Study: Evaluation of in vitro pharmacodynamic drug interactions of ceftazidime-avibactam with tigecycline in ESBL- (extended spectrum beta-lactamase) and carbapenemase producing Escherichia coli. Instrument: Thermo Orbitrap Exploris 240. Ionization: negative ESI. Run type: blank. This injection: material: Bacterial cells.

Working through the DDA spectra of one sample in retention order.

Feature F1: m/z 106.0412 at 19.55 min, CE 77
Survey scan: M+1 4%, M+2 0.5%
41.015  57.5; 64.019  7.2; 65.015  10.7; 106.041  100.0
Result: Likely formula C5H5N3 ([M-H]-, ion C5H4N3-).
Candidates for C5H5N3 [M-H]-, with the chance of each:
5-ethynyl-1H-imidazol-2-amine, C#Cc1cnc(N)[nH]1, p=10%
CC(CC#N)=NC#N (in silico), p=4%
other, p=86%
Annotated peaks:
64.019: C4H2N- loss of CH2N2
65.015: C3HN2- loss of C2H3N
106.041: C5H4N3- precursor

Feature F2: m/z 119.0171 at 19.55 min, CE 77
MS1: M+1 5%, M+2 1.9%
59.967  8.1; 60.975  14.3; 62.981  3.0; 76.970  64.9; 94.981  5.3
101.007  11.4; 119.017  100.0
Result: Tentative composition C4H7O2S-. Likely class: Sulfonyls.
Annotated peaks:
60.975: CHOS- loss of C3H6O
76.970: CHO2S- loss of C3H6
101.007: C4H5OS- loss of H2O
119.017: C4H7O2S- precursor

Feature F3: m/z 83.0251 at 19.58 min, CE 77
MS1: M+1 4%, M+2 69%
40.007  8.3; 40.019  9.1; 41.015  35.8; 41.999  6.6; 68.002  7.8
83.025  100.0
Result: Likely formula C3H4N2O ([M-H]-, ion C3H3N2O-).
Candidates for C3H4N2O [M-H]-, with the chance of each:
N-cyanoacetamide, CC(=O)NC#N, p=31%
other, p=69%
Annotated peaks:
40.019: C2H2N- loss of HNCO
41.999: CNO- loss of C2H3N
68.002: C2N2O-•
83.025: C3H3N2O- precursor

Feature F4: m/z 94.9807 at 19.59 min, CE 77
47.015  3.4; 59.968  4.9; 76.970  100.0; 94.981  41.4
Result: Composition CH3O3S-; not identified further.
Candidates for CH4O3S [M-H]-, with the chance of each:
C=S(=O)(O)O, p=5%
Methanesulfonic acid, CS(=O)(=O)O, p=5%
other, p=90%
Annotated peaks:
76.970: CHO2S- loss of H2O
94.981: CH3O3S- precursor

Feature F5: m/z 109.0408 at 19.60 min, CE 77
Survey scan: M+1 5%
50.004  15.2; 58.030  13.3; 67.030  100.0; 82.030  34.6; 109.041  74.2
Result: Likely formula C5H6N2O ([M-H]-, ion C5H5N2O-).
Candidates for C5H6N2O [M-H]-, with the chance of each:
N-[(Z)-2-cyanoethenyl]acetamide, CC(=O)NC=CC#N, p=31%
N-(1-cyanoethenyl)acetamide, C=C(C#N)NC(C)=O, p=12%
1-Acetylimidazole, CC(=O)n1ccnc1, p=4%
other, p=53%
Annotated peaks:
50.004: C3N- loss of C2H5NO
67.030: C3H3N2- loss of C2H2O
82.030: C4H4NO- loss of HCN
109.041: C5H5N2O- precursor

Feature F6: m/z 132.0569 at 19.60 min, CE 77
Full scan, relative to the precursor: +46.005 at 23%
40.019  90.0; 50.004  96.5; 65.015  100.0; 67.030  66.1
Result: Likely formula C7H7N3 ([M-H]-, ion C7H6N3-).
Annotated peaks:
40.019: C2H2N- loss of C5H4N2
50.004: C3N- loss of C4H6N2
65.015: C3HN2- loss of C4H5N
67.030: C3H3N2- loss of C4H3N

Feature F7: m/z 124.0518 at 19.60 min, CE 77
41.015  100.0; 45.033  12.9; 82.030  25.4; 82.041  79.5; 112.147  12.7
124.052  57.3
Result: Composition C5H6N3O-; not identified further.
Annotated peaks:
82.030: C4H4NO- loss of CH2N2
82.041: C3H4N3- loss of C2H2O
124.052: C5H6N3O- precursor

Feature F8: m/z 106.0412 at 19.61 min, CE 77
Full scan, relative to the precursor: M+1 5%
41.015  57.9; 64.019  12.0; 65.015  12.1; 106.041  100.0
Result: Composition C5H4N3-; not identified further.
Annotated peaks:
64.019: C4H2N- loss of CH2N2
65.015: C3HN2- loss of C2H3N
106.041: C5H4N3- precursor
